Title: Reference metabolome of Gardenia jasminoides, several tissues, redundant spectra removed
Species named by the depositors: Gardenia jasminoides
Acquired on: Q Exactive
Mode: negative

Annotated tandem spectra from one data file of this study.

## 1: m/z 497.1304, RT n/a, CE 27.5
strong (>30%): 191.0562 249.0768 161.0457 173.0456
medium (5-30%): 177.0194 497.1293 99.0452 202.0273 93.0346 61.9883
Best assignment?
The ion is C22H25O13-.
Peak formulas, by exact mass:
  93.0346 C6H5O-
  99.0452 C5H7O2-
  161.0457 C6H9O5-
  173.0456 C7H9O5-
  177.0194 C9H5O4-
  191.0562 C7H11O6-
  202.0273 C11H6O4-•
  249.0768 C13H13O5-
  497.1293 C22H25O13- precursor

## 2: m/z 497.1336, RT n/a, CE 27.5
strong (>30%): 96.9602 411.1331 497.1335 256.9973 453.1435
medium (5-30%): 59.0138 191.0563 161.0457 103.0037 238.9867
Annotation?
C19H29O13S-; most likely C19H30O13S as [M-H]-. No structure assigned.
Peak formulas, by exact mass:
  59.0138 C2H3O2-
  96.9602 HO4S-
  103.0037 C3H3O4-
  161.0457 C6H9O5-
  191.0563 C7H11O6-
  238.9867 C6H7O8S-
  256.9973 C6H9O9S-
  411.1331 C16H27O10S- (C3H2O3 lost)
  453.1435 C18H29O11S- (CO2 lost)
  497.1335 C19H29O13S- precursor

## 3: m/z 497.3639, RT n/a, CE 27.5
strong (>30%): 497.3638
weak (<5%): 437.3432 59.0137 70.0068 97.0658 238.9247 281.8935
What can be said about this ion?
The ion is C32H49O4-.
Peak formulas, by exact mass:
  59.0137 C2H3O2-
  97.0658 C6H9O-
  437.3432 C30H45O2- (C2H4O2 lost)
  497.3638 C32H49O4- precursor

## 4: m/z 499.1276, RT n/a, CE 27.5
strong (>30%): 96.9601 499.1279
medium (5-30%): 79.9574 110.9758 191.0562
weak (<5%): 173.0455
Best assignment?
Ion C22H27O11S-; neutral C22H28O11S, RDBE 9; structure open.
Peak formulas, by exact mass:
  96.9601 HO4S-
  110.9758 CH3O4S-
  191.0562 C7H11O6-
  499.1279 C22H27O11S- precursor

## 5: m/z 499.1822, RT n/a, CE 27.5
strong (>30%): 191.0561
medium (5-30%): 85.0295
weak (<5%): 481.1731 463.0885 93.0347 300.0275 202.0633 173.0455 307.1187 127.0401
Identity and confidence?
C23H31O12-; most likely C23H32O12 as [M-H]-. No structure assigned. Class: Organooxygen compounds.
Peak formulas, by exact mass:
  85.0295 C4H5O2-
  191.0561 C7H11O6-

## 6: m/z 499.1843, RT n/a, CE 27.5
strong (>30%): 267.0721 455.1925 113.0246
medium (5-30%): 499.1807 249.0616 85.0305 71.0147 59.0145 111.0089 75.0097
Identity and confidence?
C23H31O12-; most likely C23H32O12 as [M-H]-. No structure assigned.
Peak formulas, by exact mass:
  59.0145 C2H3O2-
  71.0147 C3H3O2-
  75.0097 C2H3O3-
  85.0305 C4H5O2-
  111.0089 C5H3O3-
  113.0246 C5H5O3-
  249.0616 C9H13O8-
  267.0721 C9H15O9-
  455.1925 C22H31O10- (CO2 lost)
  499.1807 C23H31O12- precursor

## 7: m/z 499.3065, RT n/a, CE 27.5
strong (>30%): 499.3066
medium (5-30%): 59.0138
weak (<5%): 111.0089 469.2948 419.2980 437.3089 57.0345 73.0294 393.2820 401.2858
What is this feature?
C30H43O6-; most likely C30H44O6 as [M-H]-. No structure assigned.
Peak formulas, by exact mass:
  57.0345 C3H5O-
  59.0138 C2H3O2-
  73.0294 C3H5O2-
  111.0089 C5H3O3-
  393.2820 C27H37O2-
  401.2858 C29H37O- (CH6O5 lost)
  499.3066 C30H43O6- precursor
Structure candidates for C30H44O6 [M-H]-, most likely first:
  C=C1CCC2(C(=O)O)CCC3(C)C(=CCC4C5(C)CC(O)C(O)C(C=O)(CO)C5CCC43C)C2C1C: 0.15
  none of these: 0.85

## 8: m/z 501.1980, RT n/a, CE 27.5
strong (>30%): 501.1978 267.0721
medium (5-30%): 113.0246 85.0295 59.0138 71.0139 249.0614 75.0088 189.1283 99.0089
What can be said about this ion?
C23H33O12-; most likely C23H34O12 as [M-H]-. No structure assigned.
Peak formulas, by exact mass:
  59.0138 C2H3O2-
  71.0139 C3H3O2-
  75.0088 C2H3O3-
  85.0295 C4H5O2-
  99.0089 C4H3O3-
  113.0246 C5H5O3-
  189.1283 C13H17O-
  249.0614 C9H13O8-
  267.0721 C9H15O9-
  501.1978 C23H33O12- precursor

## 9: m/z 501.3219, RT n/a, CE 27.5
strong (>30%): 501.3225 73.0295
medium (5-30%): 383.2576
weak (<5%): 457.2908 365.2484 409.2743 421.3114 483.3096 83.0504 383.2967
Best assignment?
The ion is C30H45O6-.
Peak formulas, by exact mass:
  73.0295 C3H5O2-
  365.2484 C25H33O2-
  421.3114 C29H41O2- (CH4O4 lost)
  501.3225 C30H45O6- precursor

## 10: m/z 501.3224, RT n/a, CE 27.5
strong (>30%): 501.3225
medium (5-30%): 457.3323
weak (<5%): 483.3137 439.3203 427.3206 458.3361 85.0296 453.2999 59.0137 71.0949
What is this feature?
The ion is C30H45O6-.
Peak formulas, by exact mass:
  85.0296 C4H5O2-
  457.3323 C29H45O4- (CO2 lost)
  483.3137 C30H43O5- (H2O lost)
  501.3225 C30H45O6- precursor

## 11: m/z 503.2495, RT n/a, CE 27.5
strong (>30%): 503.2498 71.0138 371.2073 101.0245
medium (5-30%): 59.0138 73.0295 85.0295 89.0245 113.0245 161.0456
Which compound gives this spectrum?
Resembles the [M-H]- spectrum of a known compound (CC1(C)C2CC=C(COC3OC(COC4OCC(O)(CO)C4O)C(O)C(O)C3O)C1C2, m/z 445.2079); the precursor differs by +C3H6O. Formula C24H40O11, [M-H]-.
Peak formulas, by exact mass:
  59.0138 C2H3O2-
  71.0138 C3H3O2-
  73.0295 C3H5O2-
  85.0295 C4H5O2-
  89.0245 C3H5O3-
  101.0245 C4H5O3-
  113.0245 C5H5O3-
  161.0456 C6H9O5-
  371.2073 C19H31O7-
  503.2498 C24H39O11- precursor

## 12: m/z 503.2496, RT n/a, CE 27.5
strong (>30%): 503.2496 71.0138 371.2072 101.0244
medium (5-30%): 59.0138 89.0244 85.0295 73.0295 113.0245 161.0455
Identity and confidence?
C24H39O11-; most likely C24H40O11 as [M-H]-. No structure assigned.
Peak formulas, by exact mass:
  59.0138 C2H3O2-
  71.0138 C3H3O2-
  73.0295 C3H5O2-
  85.0295 C4H5O2-
  89.0244 C3H5O3-
  101.0244 C4H5O3-
  113.0245 C5H5O3-
  161.0455 C6H9O5-
  503.2496 C24H39O11- precursor

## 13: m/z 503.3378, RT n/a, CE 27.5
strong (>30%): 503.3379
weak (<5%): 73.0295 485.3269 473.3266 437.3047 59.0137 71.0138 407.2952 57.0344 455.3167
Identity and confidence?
C30H47O6-; most likely C30H48O6 as [M-H]-. No structure assigned.
Peak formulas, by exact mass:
  57.0344 C3H5O-
  59.0137 C2H3O2-
  71.0138 C3H3O2-
  73.0295 C3H5O2-
  455.3167 C29H43O4- (CH4O2 lost)
  485.3269 C30H45O5- (H2O lost)
  503.3379 C30H47O6- precursor

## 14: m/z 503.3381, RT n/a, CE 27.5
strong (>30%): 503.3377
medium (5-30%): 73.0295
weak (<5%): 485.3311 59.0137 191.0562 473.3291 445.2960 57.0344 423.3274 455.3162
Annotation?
C30H47O6-; most likely C30H48O6 as [M-H]-. No structure assigned.
Peak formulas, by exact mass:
  57.0344 C3H5O-
  59.0137 C2H3O2-
  73.0295 C3H5O2-
  191.0562 C7H11O6-
  423.3274 C29H43O2- (CH4O4 lost)
  445.2960 C27H41O5- (C3H6O lost)
  473.3291 C29H45O5- (CH2O lost)
  503.3377 C30H47O6- precursor

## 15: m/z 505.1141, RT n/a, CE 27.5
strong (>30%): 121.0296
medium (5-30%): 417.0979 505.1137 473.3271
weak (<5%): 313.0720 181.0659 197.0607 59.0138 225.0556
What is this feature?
Tentative composition C27H21O10-.
Peak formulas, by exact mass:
  121.0296 C7H5O2-
  313.0720 C17H13O6-
  417.0979 C24H17O7- (C3H4O3 lost)
  505.1137 C27H21O10- precursor

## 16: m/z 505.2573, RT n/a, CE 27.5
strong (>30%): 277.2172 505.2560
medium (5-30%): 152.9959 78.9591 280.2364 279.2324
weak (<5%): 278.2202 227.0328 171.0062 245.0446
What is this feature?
Lipid: LPG 18:3 (C24H43O9P, [M-H]-).
Peak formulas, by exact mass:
  78.9591 O3P-
  152.9959 C3H6O5P-
  277.2172 C18H29O2-
  505.2560 C24H42O9P- precursor

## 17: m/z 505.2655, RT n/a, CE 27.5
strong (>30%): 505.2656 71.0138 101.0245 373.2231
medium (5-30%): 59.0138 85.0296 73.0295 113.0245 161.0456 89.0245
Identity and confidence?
The ion is C24H41O11-.
Peak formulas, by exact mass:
  59.0138 C2H3O2-
  71.0138 C3H3O2-
  73.0295 C3H5O2-
  85.0296 C4H5O2-
  89.0245 C3H5O3-
  101.0245 C4H5O3-
  113.0245 C5H5O3-
  161.0456 C6H9O5-
  373.2231 C19H33O7-
  505.2656 C24H41O11- precursor

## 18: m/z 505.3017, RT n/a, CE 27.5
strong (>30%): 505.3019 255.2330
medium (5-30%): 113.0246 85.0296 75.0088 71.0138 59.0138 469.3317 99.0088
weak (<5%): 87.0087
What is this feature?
C25H45O10-; most likely C25H46O10 as [M-H]-. No structure assigned. Class: Fatty Acyls.
Peak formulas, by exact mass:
  59.0138 C2H3O2-
  71.0138 C3H3O2-
  75.0088 C2H3O3-
  85.0296 C4H5O2-
  87.0087 C3H3O3-
  99.0088 C4H3O3-
  113.0246 C5H5O3-
  255.2330 C16H31O2-
  505.3019 C25H45O10- precursor
Structure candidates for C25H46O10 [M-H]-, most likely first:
  CCCCCCCCCCCCCCCC(=O)OCC(O)COC1OC(C(=O)O)C(O)C(O)C1O (in silico): 0.09
  CCCCCCCCCCCCCCCC(=O)OCC(CO)OC1OC(C(=O)O)C(O)C(O)C1O (in silico): 0.05
  none of these: 0.86

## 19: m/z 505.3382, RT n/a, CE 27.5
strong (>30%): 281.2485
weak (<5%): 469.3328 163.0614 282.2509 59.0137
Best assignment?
Level 4: C26H49O9-.
Peak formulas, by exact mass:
  163.0614 C6H11O5-
  281.2485 C18H33O2-

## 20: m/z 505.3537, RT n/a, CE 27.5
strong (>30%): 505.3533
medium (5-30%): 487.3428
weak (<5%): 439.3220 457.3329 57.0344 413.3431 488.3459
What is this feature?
C30H49O6-; most likely C30H50O6 as [M-H]-. No structure assigned.
Peak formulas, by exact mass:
  57.0344 C3H5O-
  413.3431 C28H45O2- (C2H4O4 lost)
  439.3220 C29H43O3- (CH6O3 lost)
  457.3329 C29H45O4- (CH4O2 lost)
  487.3428 C30H47O5- (H2O lost)
  505.3533 C30H49O6- precursor
Structure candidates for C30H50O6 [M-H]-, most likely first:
  Gymnemagenin, CC1(C)CC2C3=CCC4C5(C)CCC(O)C(C)(CO)C5CCC4(C)C3(C)CC(O)C2(CO)C(O)C1O: 0.20
  CC1(C)CCC2(CO)C(C1)C1=CCC3C4(C)CCC(O)C(C)(C)C4CC(O)C3(C)C1(CO)C(O)C2O: 0.03
  none of these: 0.77

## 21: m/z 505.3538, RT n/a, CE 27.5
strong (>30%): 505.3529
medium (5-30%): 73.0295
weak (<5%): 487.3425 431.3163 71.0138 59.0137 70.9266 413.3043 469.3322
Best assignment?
The ion is C30H49O6-.
Peak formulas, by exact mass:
  59.0137 C2H3O2-
  71.0138 C3H3O2-
  73.0295 C3H5O2-
  431.3163 C27H43O4- (C3H6O2 lost)
  487.3425 C30H47O5- (H2O lost)
  505.3529 C30H49O6- precursor

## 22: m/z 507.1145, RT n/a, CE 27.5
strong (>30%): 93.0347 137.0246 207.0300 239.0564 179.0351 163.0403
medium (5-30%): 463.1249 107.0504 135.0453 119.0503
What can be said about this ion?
C23H23O13-; most likely C23H24O13 as [M-H]-. No structure assigned. Class: Prenol lipids.
Peak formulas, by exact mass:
  93.0347 C6H5O-
  107.0504 C7H7O-
  119.0503 C8H7O-
  135.0453 C8H7O2-
  137.0246 C7H5O3-
  163.0403 C9H7O3-
  179.0351 C9H7O4-
  207.0300 C10H7O5-
  239.0564 C11H11O6-
  463.1249 C22H23O11- (CO2 lost)
Structure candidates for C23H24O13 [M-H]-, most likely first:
  O=C(O)C1=COC(OC2OC(COC(=O)c3ccc(O)cc3)C(O)C(O)C2O)C2C(C(=O)O)=CCC12 (in silico): 0.11
  none of these: 0.89

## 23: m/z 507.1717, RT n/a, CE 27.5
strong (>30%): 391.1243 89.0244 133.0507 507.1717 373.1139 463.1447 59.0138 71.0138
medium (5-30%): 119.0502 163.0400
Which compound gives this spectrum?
The ion is C21H31O14-.
Peak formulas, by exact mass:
  59.0138 C2H3O2-
  71.0138 C3H3O2-
  89.0244 C3H5O3-
  119.0502 C8H7O-
  133.0507 C5H9O4-
  163.0400 C9H7O3-
  373.1139 C16H21O10-
  391.1243 C16H23O11-
  507.1717 C21H31O14- precursor

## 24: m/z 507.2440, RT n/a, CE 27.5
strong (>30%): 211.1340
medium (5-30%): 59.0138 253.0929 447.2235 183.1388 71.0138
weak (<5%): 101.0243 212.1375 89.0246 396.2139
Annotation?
The ion is C23H39O12-.
Peak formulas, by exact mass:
  59.0138 C2H3O2-
  71.0138 C3H3O2-
  183.1388 C11H19O2-
  211.1340 C12H19O3-
  253.0929 C9H17O8-
  447.2235 C21H35O10- (C2H4O2 lost)

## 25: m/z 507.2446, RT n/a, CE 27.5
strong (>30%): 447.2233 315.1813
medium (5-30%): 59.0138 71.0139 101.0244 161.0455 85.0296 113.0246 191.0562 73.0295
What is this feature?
C23H39O12-; most likely C21H36O10 as [M+CH3COO]-. No structure assigned. Class: Prenol lipids.
Peak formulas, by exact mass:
  59.0138 C2H3O2-
  71.0139 C3H3O2-
  73.0295 C3H5O2-
  85.0296 C4H5O2-
  101.0244 C4H5O3-
  113.0246 C5H5O3-
  161.0455 C6H9O5-
  191.0562 C7H11O6-
  315.1813 C16H27O6-
  447.2233 C21H35O10- (C2H4O2 lost)

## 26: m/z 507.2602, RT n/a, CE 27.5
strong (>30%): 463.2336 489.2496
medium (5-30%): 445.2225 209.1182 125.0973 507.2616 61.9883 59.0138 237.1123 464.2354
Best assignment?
C27H39O9-; most likely C27H40O9 as [M-H]-. No structure assigned.
Peak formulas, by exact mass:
  59.0138 C2H3O2-
  125.0973 C8H13O-
  209.1182 C12H17O3-
  463.2336 C25H35O8- (C2H4O lost)
  489.2496 C27H37O8- (H2O lost)
  507.2616 C27H39O9- precursor

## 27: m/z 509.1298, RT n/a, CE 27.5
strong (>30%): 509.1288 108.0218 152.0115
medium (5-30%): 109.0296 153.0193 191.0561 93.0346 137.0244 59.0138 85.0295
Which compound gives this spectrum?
C23H25O13-; most likely C23H26O13 as [M-H]-. No structure assigned.
Peak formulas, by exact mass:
  59.0138 C2H3O2-
  85.0295 C4H5O2-
  93.0346 C6H5O-
  108.0218 C6H4O2-•
  109.0296 C6H5O2-
  137.0244 C7H5O3-
  152.0115 C7H4O4-•
  153.0193 C7H5O4-
  191.0561 C7H11O6-
  509.1288 C23H25O13- precursor

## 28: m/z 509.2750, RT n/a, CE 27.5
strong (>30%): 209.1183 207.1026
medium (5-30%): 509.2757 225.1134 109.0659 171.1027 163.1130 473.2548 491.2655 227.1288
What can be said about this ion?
C27H41O9-; most likely C27H42O9 as [M-H]-. No structure assigned.
Peak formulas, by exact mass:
  109.0659 C7H9O-
  163.1130 C11H15O-
  171.1027 C9H15O3-
  207.1026 C12H15O3-
  209.1183 C12H17O3-
  225.1134 C12H17O4-
  227.1288 C12H19O4-
  473.2548 C27H37O7- (2 H2O lost)
  491.2655 C27H39O8- (H2O lost)
  509.2757 C27H41O9- precursor

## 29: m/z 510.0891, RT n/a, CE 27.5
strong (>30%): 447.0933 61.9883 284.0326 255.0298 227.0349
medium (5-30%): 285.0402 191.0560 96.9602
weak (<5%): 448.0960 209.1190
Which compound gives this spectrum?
Unknown.

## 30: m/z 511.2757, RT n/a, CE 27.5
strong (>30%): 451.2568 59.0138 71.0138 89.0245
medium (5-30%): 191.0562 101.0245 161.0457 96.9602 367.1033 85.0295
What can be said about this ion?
The ion is C23H43O12-.
Peak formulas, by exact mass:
  59.0138 C2H3O2-
  71.0138 C3H3O2-
  85.0295 C4H5O2-
  89.0245 C3H5O3-
  101.0245 C4H5O3-
  161.0457 C6H9O5-
  191.0562 C7H11O6-
  451.2568 C21H39O10- (C2H4O2 lost)

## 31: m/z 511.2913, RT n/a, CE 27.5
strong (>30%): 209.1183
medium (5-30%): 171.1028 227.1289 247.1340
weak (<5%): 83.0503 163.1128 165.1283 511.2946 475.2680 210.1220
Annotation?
C27H43O9-; most likely C27H44O9 as [M-H]-. No structure assigned. Class: Fatty Acyls.
Peak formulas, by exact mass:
  83.0503 C5H7O-
  163.1128 C11H15O-
  171.1028 C9H15O3-
  209.1183 C12H17O3-
  227.1289 C12H19O4-
  247.1340 C15H19O3-
  511.2946 C27H43O9- precursor

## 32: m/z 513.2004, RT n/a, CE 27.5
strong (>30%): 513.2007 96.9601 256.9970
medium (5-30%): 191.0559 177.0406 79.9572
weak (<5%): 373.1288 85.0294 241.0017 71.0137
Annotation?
Unknown.

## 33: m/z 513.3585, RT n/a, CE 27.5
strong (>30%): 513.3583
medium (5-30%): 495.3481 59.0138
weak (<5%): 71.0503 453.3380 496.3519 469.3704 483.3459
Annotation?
The ion is C32H49O5-.
Peak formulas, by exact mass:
  59.0138 C2H3O2-
  71.0503 C4H7O-
  453.3380 C30H45O3- (C2H4O2 lost)
  469.3704 C31H49O3- (CO2 lost)
  495.3481 C32H47O4- (H2O lost)
  513.3583 C32H49O5- precursor

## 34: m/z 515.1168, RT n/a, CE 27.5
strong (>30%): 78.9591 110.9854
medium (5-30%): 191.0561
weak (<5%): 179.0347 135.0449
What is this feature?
No annotation.

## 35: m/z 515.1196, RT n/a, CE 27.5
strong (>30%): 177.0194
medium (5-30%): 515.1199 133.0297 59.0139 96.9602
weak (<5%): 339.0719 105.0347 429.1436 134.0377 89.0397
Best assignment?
C25H23O12-; most likely C25H24O12 as [M-H]-. No structure assigned. Class: Coumarins and derivatives.
Peak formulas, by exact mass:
  59.0139 C2H3O2-
  133.0297 C8H5O2-
  177.0194 C9H5O4-
  339.0719 C15H15O9-
  515.1199 C25H23O12- precursor

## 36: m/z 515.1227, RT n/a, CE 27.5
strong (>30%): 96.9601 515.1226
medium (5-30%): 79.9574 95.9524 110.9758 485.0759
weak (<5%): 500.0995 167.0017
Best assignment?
C22H27O12S-; most likely C22H28O12S as [M-H]-. No structure assigned.
Peak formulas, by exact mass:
  96.9601 HO4S-
  110.9758 CH3O4S-
  485.0759 C20H21O12S- (C2H6 lost)
  515.1226 C22H27O12S- precursor

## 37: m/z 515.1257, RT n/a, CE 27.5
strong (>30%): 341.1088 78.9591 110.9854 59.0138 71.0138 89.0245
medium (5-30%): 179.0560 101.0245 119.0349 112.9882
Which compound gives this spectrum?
C18H27O17-; most likely C18H28O17 as [M-H]-. No structure assigned.
Peak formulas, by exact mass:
  59.0138 C2H3O2-
  71.0138 C3H3O2-
  89.0245 C3H5O3-
  101.0245 C4H5O3-
  119.0349 C4H7O4-
  179.0560 C6H11O6-
  341.1088 C12H21O11-

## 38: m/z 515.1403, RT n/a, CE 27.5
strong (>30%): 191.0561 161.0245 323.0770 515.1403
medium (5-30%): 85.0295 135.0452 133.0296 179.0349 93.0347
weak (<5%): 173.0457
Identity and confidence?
The ion is C22H27O14-.
Peak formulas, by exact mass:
  85.0295 C4H5O2-
  93.0347 C6H5O-
  133.0296 C8H5O2-
  135.0452 C8H7O2-
  161.0245 C9H5O3-
  179.0349 C9H7O4-
  191.0561 C7H11O6-
  323.0770 C15H15O8-
  515.1403 C22H27O14- precursor
